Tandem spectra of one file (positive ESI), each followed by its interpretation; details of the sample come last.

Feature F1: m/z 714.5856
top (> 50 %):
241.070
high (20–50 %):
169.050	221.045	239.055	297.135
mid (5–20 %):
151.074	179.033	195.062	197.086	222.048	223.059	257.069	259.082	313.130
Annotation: Unassigned. Observed at 595 s.

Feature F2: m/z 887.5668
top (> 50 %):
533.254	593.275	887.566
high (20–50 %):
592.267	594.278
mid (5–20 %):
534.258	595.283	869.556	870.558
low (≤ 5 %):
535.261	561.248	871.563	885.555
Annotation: C55H75N4O6+; most likely C55H74N4O6 as [M+H]+. No structure assigned. Estimated probability 0.98. Observed at 607 s.
Fragment ions: 533.254 C33H33N4O3+ | 592.267 C37H38NO6+ | 593.275 C35H37N4O5+ | 869.556 C55H73N4O5+ loss of H2O | 887.566 C55H75N4O6+ precursor

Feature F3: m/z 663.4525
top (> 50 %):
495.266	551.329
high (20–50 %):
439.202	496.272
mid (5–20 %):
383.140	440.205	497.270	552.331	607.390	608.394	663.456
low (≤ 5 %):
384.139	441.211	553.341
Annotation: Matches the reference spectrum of Tris(2,4-di-tert-butylphenyl)phosphate. Formula C42H63O4P, ion [M+H]+, structure c1(C(C)(C)C)ccc(OP(=O)(Oc2ccc(C(C)(C)C)cc2C(C)(C)C)Oc2ccc(C(C)(C)C)cc2C(C)(C)C)c(C(C)(C)C)c1. Observed at 618 s.
Fragment ions: 383.140 C22H24O4P+ | 439.202 C26H32O4P+ | 495.266 C30H40O4P+ | 496.272 C30H41O4P+• | 551.329 C34H48O4P+ | 607.390 C38H56O4P+ loss of C4H8 | 663.456 C42H64O4P+ precursor

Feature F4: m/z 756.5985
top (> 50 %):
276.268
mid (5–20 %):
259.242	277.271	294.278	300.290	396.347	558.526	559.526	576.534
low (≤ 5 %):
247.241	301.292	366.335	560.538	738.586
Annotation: C43H82NO9+; most likely C43H81NO9 as [M+H]+. No structure assigned. Class: Sphingolipids. Estimated probability 1.00. Observed at 556 s.
Fragment ions: 247.241 C18H31+ | 259.242 C19H31+ | 276.268 C19H34N+ | 294.278 C19H36NO+ | 300.290 C18H38NO2+ | 366.335 C23H44NO2+ | 396.347 C24H46NO3+ | 558.526 C37H68NO2+ | 576.534 C37H70NO3+

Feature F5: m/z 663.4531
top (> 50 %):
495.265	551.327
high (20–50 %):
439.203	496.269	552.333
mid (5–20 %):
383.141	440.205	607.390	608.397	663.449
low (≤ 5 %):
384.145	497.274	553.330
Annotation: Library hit: Tris(2,4-di-tert-butylphenyl)phosphate; C42H63O4P; [M+H]+; CC(C)(C)c1ccc(OP(=O)(Oc2ccc(C(C)(C)C)cc2C(C)(C)C)Oc2ccc(C(C)(C)C)cc2C(C)(C)C)c(C(C)(C)C)c1. Observed at 617 s.
Fragment ions: 383.141 C22H24O4P+ | 439.203 C26H32O4P+ | 495.265 C30H40O4P+ | 551.327 C34H48O4P+ | 607.390 C38H56O4P+ loss of C4H8 | 608.397 C38H57O4P+• | 663.449 C42H64O4P+ precursor

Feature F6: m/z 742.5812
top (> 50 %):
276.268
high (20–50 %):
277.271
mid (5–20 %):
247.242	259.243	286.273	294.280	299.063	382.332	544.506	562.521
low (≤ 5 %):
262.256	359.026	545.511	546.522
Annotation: [M+H]+ of HexCer 36:2;O3, C42H79NO9. Estimated probability 0.96. Observed at 542 s.
Fragment ions: 247.242 C18H31+ | 259.243 C19H31+ | 276.268 C19H34N+ | 286.273 C17H36NO2+ | 382.332 C23H44NO3+ | 546.522 C36H68NO2+ | 562.521 C36H68NO3+

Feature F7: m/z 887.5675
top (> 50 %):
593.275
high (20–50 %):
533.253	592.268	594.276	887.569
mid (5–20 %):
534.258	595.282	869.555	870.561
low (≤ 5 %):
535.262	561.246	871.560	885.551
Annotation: C55H75N4O6+; most likely C55H74N4O6 as [M+H]+. No structure assigned. Class: Tetrapyrroles and derivatives. Estimated probability 0.98. Observed at 608 s.
Fragment ions: 533.253 C33H33N4O3+ | 592.268 C37H38NO6+ | 593.275 C35H37N4O5+ | 869.555 C55H73N4O5+ loss of H2O | 887.569 C55H75N4O6+ precursor

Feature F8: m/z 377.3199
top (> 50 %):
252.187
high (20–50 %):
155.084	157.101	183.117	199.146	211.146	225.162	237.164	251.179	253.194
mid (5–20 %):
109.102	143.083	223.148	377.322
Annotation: Ion formula C28H41+; adduct and structure open. Class: Steroids and steroid derivatives. Estimated probability 0.91. Observed at 537 s.
Fragment ions: 109.102 C8H13+ | 157.101 C12H13+ | 183.117 C14H15+ | 223.148 C17H19+ | 237.164 C18H21+ | 251.179 C19H23+ | 252.187 C19H24+• | 253.194 C19H25+ | 377.322 C28H41+ precursor

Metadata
Organism or sample type: Atta texana
Instrument: maXis
Study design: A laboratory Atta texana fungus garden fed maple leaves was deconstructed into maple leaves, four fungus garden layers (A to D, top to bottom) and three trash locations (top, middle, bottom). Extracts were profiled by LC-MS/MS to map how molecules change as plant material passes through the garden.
Sample metadata: method: C18 reversed phase LC, maXis Q-TOF, ESI positive; setting: fungus garden layer C; material: fungus garden; extract: dichloromethane-methanol (2:1)
Title: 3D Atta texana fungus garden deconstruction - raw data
Tags: Atta texana, Fungus-growing Atta texana
